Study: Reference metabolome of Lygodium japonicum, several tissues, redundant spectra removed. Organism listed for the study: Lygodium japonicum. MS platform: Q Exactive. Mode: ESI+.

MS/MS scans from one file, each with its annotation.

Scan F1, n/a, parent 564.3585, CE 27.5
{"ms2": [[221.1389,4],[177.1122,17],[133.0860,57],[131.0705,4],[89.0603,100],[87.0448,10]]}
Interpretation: dodecaethylene glycol, C24H50O13, [M+NH4]+, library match (level 2). SMILES OCCOCCOCCOCCOCCOCCOCCOCCOCCOCCOCCOCCO. Compound class: Organic oxygen compounds > Organooxygen compounds.
Peak assignments: 221.1389: C10H21O5+ | 177.1122: C8H17O4+ | 133.0860: C6H13O3+ | 131.0705: C6H11O3+ | 89.0603: C4H9O2+ | 87.0448: C4H7O2+

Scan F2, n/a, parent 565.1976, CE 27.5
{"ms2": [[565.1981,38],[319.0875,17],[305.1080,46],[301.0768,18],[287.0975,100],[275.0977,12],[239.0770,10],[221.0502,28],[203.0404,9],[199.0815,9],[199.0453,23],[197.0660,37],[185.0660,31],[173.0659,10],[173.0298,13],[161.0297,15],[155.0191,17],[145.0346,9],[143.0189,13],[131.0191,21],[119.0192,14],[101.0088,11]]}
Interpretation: No annotation.

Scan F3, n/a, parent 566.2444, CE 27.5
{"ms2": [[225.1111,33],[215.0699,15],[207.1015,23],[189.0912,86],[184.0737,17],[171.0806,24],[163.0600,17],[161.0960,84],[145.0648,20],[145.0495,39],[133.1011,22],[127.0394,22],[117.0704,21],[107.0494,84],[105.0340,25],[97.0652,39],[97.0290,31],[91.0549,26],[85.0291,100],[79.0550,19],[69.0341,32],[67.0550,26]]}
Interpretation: Ion formula C24H40NO14+; adduct and structure open. (p = 0.99).
Peak assignments: 215.0699: C13H11O3+ | 207.1015: C12H15O3+ | 189.0912: C12H13O2+ | 184.0737: C9H12O4+• | 171.0806: C12H11O+ | 163.0600: C6H11O5+ | 161.0960: C11H13O+ | 145.0648: C10H9O+ | 145.0495: C6H9O4+ | 133.1011: C10H13+ | 127.0394: C6H7O3+ | 117.0704: C9H9+ | 107.0494: C7H7O+ | 105.0340: C7H5O+ | 97.0652: C6H9O+ | 97.0290: C5H5O2+ | 91.0549: C7H7+ | 85.0291: C4H5O2+ | 79.0550: C6H7+ | 69.0341: C4H5O+ | 67.0550: C5H7+

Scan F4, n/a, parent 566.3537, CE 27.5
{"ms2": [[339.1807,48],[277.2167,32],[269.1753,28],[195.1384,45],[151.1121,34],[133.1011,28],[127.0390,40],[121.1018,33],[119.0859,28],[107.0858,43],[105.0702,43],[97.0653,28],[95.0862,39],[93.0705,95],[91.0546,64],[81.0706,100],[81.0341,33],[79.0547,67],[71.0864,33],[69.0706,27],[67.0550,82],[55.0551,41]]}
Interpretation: C27H52NO11+; most likely C27H48O11 as [M+NH4]+. No structure assigned. (p = 0.93).
Peak assignments: 277.2167: C18H29O2+ | 269.1753: C15H25O4+ | 195.1384: C12H19O2+ | 151.1121: C10H15O+ | 133.1011: C10H13+ | 127.0390: C6H7O3+ | 121.1018: C9H13+ | 119.0859: C9H11+ | 107.0858: C8H11+ | 105.0702: C8H9+ | 97.0653: C6H9O+ | 95.0862: C7H11+ | 93.0705: C7H9+ | 91.0546: C7H7+ | 81.0706: C6H9+ | 81.0341: C5H5O+ | 79.0547: C6H7+ | 71.0864: C5H11+ | 69.0706: C5H9+ | 67.0550: C5H7+ | 55.0551: C4H7+

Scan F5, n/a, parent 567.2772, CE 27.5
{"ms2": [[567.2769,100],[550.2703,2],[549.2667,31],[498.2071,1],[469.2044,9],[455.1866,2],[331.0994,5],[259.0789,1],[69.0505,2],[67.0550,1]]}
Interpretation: C27H44NaO11+; most likely C27H44O11 as [M+Na]+. No structure assigned. (p = 0.98).
Peak assignments: 567.2769: C27H44NaO11+ precursor | 549.2667: C27H42NaO10+ loss of H2O | 469.2044: C21H34NaO10+ loss of C6H10O | 259.0789: C9H16NaO7+

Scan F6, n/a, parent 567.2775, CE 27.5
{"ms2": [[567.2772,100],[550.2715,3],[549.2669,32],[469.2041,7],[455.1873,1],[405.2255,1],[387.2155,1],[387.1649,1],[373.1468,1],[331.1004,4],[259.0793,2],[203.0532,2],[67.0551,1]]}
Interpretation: C27H44NaO11+; most likely C27H44O11 as [M+Na]+. No structure assigned. (p = 0.98).
Peak assignments: 567.2772: C27H44NaO11+ precursor | 549.2669: C27H42NaO10+ loss of H2O | 469.2041: C21H34NaO10+ loss of C6H10O | 405.2255: C21H34NaO6+ | 387.2155: C21H32NaO5+ | 331.1004: C12H20NaO9+ | 259.0793: C9H16NaO7+ | 203.0532: C6H12NaO6+ | 67.0551: C5H7+

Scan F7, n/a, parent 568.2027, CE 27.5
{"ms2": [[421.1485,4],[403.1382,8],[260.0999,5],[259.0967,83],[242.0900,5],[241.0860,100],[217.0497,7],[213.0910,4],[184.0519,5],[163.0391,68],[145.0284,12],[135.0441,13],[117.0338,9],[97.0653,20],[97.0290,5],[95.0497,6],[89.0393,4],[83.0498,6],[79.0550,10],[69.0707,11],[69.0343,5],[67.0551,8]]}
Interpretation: C26H34NO13+; most likely C26H30O13 as [M+NH4]+. No structure assigned. (p = 0.93).
Peak assignments: 259.0967: C15H15O4+ | 241.0860: C15H13O3+ | 217.0497: C12H9O4+ | 213.0910: C14H13O2+ | 163.0391: C9H7O3+ | 145.0284: C9H5O2+ | 135.0441: C8H7O2+ | 117.0338: C8H5O+ | 97.0653: C6H9O+ | 97.0290: C5H5O2+ | 95.0497: C6H7O+ | 83.0498: C5H7O+ | 79.0550: C6H7+ | 69.0707: C5H9+ | 69.0343: C4H5O+ | 67.0551: C5H7+

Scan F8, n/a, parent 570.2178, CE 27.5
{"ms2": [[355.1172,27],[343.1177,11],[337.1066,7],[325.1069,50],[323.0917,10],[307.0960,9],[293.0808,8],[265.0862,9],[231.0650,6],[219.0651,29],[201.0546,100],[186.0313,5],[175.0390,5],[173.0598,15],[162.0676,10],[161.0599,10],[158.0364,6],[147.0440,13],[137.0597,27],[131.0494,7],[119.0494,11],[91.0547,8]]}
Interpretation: C26H36NO13+; most likely C26H32O13 as [M+NH4]+. No structure assigned. (p = 0.97).
Peak assignments: 343.1177: C19H19O6+ | 293.0808: C18H13O4+ | 265.0862: C17H13O3+ | 231.0650: C13H11O4+ | 219.0651: C12H11O4+ | 201.0546: C12H9O3+ | 175.0390: C10H7O3+ | 173.0598: C11H9O2+ | 161.0599: C10H9O2+ | 147.0440: C9H7O2+ | 137.0597: C8H9O2+ | 131.0494: C9H7O+ | 119.0494: C8H7O+ | 91.0547: C7H7+
Ranked candidates for C26H32O13 [M+NH4]+: COc1cc(C=CC(=O)O)ccc1OC(CO)C(O)c1ccc(OC2OC(CO)C(O)C(O)C2O)c(OC)c1 (0.08) | COc1cc(C(OC2OC(CO)C(O)C(O)C2O)C(CO)Oc2ccc(C=CC(=O)O)cc2OC)ccc1O (in silico) (0.05) | none of these (0.87)

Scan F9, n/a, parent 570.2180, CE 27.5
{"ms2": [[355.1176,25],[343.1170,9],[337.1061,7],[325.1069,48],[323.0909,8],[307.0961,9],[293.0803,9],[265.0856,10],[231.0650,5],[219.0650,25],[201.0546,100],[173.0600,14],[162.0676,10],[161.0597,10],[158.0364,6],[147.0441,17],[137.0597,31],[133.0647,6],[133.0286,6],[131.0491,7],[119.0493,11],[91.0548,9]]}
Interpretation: C26H36NO13+; most likely C26H32O13 as [M+NH4]+. No structure assigned. (p = 0.97).
Peak assignments: 231.0650: C13H11O4+ | 219.0650: C12H11O4+ | 201.0546: C12H9O3+ | 173.0600: C11H9O2+ | 162.0676: C10H10O2+• | 161.0597: C10H9O2+ | 147.0441: C9H7O2+ | 137.0597: C8H9O2+ | 133.0647: C9H9O+ | 133.0286: C8H5O2+ | 131.0491: C9H7O+ | 119.0493: C8H7O+ | 91.0548: C7H7+
Ranked candidates for C26H32O13 [M+NH4]+: COc1cc(C=CC(=O)O)ccc1OC(CO)C(O)c1ccc(OC2OC(CO)C(O)C(O)C2O)c(OC)c1 (0.08) | COc1cc(C(OC2OC(CO)C(O)C(O)C2O)C(CO)Oc2ccc(C=CC(=O)O)cc2OC)ccc1O (in silico) (0.05) | none of these (0.87)

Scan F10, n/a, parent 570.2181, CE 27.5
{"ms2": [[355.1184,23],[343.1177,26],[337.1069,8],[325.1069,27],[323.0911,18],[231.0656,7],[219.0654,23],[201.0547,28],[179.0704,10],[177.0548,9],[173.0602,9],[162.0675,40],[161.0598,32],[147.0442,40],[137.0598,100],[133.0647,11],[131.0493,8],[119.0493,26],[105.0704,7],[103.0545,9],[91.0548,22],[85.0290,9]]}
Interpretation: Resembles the [M+NH4]+ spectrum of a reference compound (COc1ccc(C(OC2OC(CO)C(O)C(O)C2O)C(CO)Oc2ccc(C=CCO)cc2OC)cc1O, m/z 556.2389); the precursor differs by +O -H2. Likely C26H32O13, observed as [M+NH4]+. Treat the relationship as a lead only.
Peak assignments: 343.1177: C19H19O6+ | 231.0656: C13H11O4+ | 219.0654: C12H11O4+ | 201.0547: C12H9O3+ | 179.0704: C10H11O3+ | 177.0548: C10H9O3+ | 173.0602: C11H9O2+ | 162.0675: C10H10O2+• | 161.0598: C10H9O2+ | 147.0442: C9H7O2+ | 137.0598: C8H9O2+ | 133.0647: C9H9O+ | 131.0493: C9H7O+ | 119.0493: C8H7O+ | 105.0704: C8H9+ | 103.0545: C8H7+ | 91.0548: C7H7+ | 85.0290: C4H5O2+

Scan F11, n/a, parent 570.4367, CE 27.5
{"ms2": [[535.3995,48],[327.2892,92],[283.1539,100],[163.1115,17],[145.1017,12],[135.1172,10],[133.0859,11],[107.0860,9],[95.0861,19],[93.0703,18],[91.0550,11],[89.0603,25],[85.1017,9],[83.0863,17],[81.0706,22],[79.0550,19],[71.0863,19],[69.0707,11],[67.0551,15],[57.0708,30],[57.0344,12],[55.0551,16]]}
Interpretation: C32H60NO7+; most likely C32H56O7 as [M+NH4]+. No structure assigned. (p = 0.94).
Peak assignments: 535.3995: C32H55O6+ loss of H2O + NH3 | 327.2892: C20H39O3+ | 283.1539: C15H23O5+ | 163.1115: C11H15O+ | 145.1017: C11H13+ | 135.1172: C10H15+ | 107.0860: C8H11+ | 95.0861: C7H11+ | 93.0703: C7H9+ | 91.0550: C7H7+ | 85.1017: C6H13+ | 83.0863: C6H11+ | 81.0706: C6H9+ | 79.0550: C6H7+ | 71.0863: C5H11+ | 69.0707: C5H9+ | 67.0551: C5H7+ | 57.0708: C4H9+ | 57.0344: C3H5O+ | 55.0551: C4H7+

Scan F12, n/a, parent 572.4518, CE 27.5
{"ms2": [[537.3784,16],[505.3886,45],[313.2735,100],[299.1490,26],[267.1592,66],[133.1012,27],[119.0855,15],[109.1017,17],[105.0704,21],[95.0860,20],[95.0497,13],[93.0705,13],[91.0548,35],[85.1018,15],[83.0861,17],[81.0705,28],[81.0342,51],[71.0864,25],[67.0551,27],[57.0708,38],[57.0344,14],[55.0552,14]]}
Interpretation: C32H62NO7+; most likely C32H58O7 as [M+NH4]+. No structure assigned. Class: Glycerolipids. (p = 0.98).
Peak assignments: 505.3886: C31H53O5+ loss of CH9NO2 | 313.2735: C19H37O3+ | 299.1490: C15H23O6+ | 267.1592: C15H23O4+ | 133.1012: C10H13+ | 119.0855: C9H11+ | 109.1017: C8H13+ | 105.0704: C8H9+ | 95.0860: C7H11+ | 95.0497: C6H7O+ | 93.0705: C7H9+ | 91.0548: C7H7+ | 85.1018: C6H13+ | 83.0861: C6H11+ | 81.0705: C6H9+ | 81.0342: C5H5O+ | 71.0864: C5H11+ | 67.0551: C5H7+ | 57.0708: C4H9+ | 57.0344: C3H5O+ | 55.0552: C4H7+

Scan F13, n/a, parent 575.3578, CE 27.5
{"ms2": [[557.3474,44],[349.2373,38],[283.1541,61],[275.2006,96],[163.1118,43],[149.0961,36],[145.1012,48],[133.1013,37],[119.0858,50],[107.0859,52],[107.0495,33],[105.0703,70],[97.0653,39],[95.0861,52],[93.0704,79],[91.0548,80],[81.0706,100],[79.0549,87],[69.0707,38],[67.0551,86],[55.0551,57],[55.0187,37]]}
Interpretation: Ion formula C33H51O8+; adduct and structure open. (p = 0.93).
Peak assignments: 557.3474: C33H49O7+ loss of H2O | 349.2373: C21H33O4+ | 283.1541: C15H23O5+ | 275.2006: C18H27O2+ | 163.1118: C11H15O+ | 149.0961: C10H13O+ | 145.1012: C11H13+ | 133.1013: C10H13+ | 119.0858: C9H11+ | 107.0859: C8H11+ | 107.0495: C7H7O+ | 105.0703: C8H9+ | 97.0653: C6H9O+ | 95.0861: C7H11+ | 93.0704: C7H9+ | 91.0548: C7H7+ | 81.0706: C6H9+ | 79.0549: C6H7+ | 69.0707: C5H9+ | 67.0551: C5H7+ | 55.0551: C4H7+ | 55.0187: C3H3O+

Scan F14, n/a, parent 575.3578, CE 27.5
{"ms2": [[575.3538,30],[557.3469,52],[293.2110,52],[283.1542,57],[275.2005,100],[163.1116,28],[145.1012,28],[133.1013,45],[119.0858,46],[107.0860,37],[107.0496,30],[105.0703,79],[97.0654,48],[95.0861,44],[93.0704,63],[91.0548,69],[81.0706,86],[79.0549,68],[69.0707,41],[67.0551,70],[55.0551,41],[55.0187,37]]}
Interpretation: Ion formula C33H51O8+; adduct and structure open. (p = 0.93).
Peak assignments: 575.3538: C33H51O8+ precursor | 557.3469: C33H49O7+ loss of H2O | 293.2110: C18H29O3+ | 283.1542: C15H23O5+ | 275.2005: C18H27O2+ | 163.1116: C11H15O+ | 145.1012: C11H13+ | 133.1013: C10H13+ | 119.0858: C9H11+ | 107.0860: C8H11+ | 107.0496: C7H7O+ | 105.0703: C8H9+ | 97.0654: C6H9O+ | 95.0861: C7H11+ | 93.0704: C7H9+ | 91.0548: C7H7+ | 81.0706: C6H9+ | 79.0549: C6H7+ | 69.0707: C5H9+ | 67.0551: C5H7+ | 55.0551: C4H7+ | 55.0187: C3H3O+

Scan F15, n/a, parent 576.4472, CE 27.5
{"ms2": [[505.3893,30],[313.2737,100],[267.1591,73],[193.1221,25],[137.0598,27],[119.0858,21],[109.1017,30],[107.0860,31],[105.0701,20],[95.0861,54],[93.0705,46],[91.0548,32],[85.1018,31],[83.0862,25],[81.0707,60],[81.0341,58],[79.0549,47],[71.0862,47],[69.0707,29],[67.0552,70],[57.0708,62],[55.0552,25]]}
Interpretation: C31H62NO8+; most likely C31H58O8 as [M+NH4]+. No structure assigned. (p = 0.96).
Peak assignments: 505.3893: C31H53O5+ loss of H9NO3 | 313.2737: C19H37O3+ | 267.1591: C15H23O4+ | 193.1221: C12H17O2+ | 137.0598: C8H9O2+ | 119.0858: C9H11+ | 109.1017: C8H13+ | 107.0860: C8H11+ | 105.0701: C8H9+ | 95.0861: C7H11+ | 93.0705: C7H9+ | 91.0548: C7H7+ | 85.1018: C6H13+ | 83.0862: C6H11+ | 81.0707: C6H9+ | 81.0341: C5H5O+ | 79.0549: C6H7+ | 71.0862: C5H11+ | 69.0707: C5H9+ | 67.0552: C5H7+ | 57.0708: C4H9+ | 55.0552: C4H7+

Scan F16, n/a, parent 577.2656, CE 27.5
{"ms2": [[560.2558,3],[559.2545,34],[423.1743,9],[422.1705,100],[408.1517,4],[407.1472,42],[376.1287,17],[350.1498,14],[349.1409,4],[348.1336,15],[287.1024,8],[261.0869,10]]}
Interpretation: Not annotated.

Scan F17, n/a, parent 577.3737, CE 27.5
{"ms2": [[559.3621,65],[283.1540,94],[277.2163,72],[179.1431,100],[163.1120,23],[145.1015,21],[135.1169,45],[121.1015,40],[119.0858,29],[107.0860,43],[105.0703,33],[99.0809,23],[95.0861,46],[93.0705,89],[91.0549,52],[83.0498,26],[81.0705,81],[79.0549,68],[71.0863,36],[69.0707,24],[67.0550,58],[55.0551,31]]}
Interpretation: The ion is best explained as C33H53O8+.
Peak assignments: 283.1540: C15H23O5+ | 277.2163: C18H29O2+ | 179.1431: C12H19O+ | 163.1120: C11H15O+ | 145.1015: C11H13+ | 135.1169: C10H15+ | 121.1015: C9H13+ | 119.0858: C9H11+ | 107.0860: C8H11+ | 105.0703: C8H9+ | 99.0809: C6H11O+ | 95.0861: C7H11+ | 93.0705: C7H9+ | 91.0549: C7H7+ | 83.0498: C5H7O+ | 81.0705: C6H9+ | 79.0549: C6H7+ | 71.0863: C5H11+ | 69.0707: C5H9+ | 67.0550: C5H7+ | 55.0551: C4H7+

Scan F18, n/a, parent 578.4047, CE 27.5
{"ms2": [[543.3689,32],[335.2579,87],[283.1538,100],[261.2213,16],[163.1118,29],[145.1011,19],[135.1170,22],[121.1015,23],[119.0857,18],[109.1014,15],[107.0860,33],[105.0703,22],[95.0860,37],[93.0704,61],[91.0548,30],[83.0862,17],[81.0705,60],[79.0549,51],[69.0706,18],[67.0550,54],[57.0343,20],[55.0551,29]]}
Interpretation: C33H56NO7+; most likely C33H52O7 as [M+NH4]+. No structure assigned. (p = 0.97).
Peak assignments: 543.3689: C33H51O6+ loss of H2O + NH3 | 335.2579: C21H35O3+ | 283.1538: C15H23O5+ | 261.2213: C18H29O+ | 163.1118: C11H15O+ | 145.1011: C11H13+ | 135.1170: C10H15+ | 121.1015: C9H13+ | 119.0857: C9H11+ | 109.1014: C8H13+ | 107.0860: C8H11+ | 105.0703: C8H9+ | 95.0860: C7H11+ | 93.0704: C7H9+ | 91.0548: C7H7+ | 83.0862: C6H11+ | 81.0705: C6H9+ | 79.0549: C6H7+ | 69.0706: C5H9+ | 67.0550: C5H7+ | 57.0343: C3H5O+ | 55.0551: C4H7+

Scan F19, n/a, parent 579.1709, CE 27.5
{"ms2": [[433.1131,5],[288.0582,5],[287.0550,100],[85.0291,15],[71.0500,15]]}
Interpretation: Neutral formula C27H30O14 ([M+H]+); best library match Kaempferitrin, SMILES CC1OC(Oc2cc(O)c3c(=O)c(OC4OC(C)C(O)C(O)C4O)c(-c4ccc(O)cc4)oc3c2)C(O)C(O)C1O. A positional isomer or stereoisomer could give the same spectrum. (Phenylpropanoids and polyketides / Flavonoids).
Peak assignments: 433.1131: C21H21O10+ | 287.0550: C15H11O6+ | 85.0291: C4H5O2+ | 71.0500: C4H7O+

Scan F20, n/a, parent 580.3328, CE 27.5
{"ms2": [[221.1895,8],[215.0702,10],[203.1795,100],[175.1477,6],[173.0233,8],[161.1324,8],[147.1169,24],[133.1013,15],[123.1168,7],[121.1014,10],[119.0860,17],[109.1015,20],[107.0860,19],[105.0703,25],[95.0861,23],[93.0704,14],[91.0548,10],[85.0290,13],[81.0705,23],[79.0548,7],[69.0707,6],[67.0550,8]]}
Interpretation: C27H50NO12+; most likely C27H46O12 as [M+NH4]+. No structure assigned. Class: Prenol lipids. (p = 0.97).
Peak assignments: 215.0702: C13H11O3+ | 203.1795: C15H23+ | 175.1477: C13H19+ | 161.1324: C12H17+ | 147.1169: C11H15+ | 133.1013: C10H13+ | 123.1168: C9H15+ | 121.1014: C9H13+ | 119.0860: C9H11+ | 109.1015: C8H13+ | 107.0860: C8H11+ | 105.0703: C8H9+ | 95.0861: C7H11+ | 93.0704: C7H9+ | 91.0548: C7H7+ | 85.0290: C4H5O2+ | 81.0705: C6H9+ | 79.0548: C6H7+ | 69.0707: C5H9+ | 67.0550: C5H7+
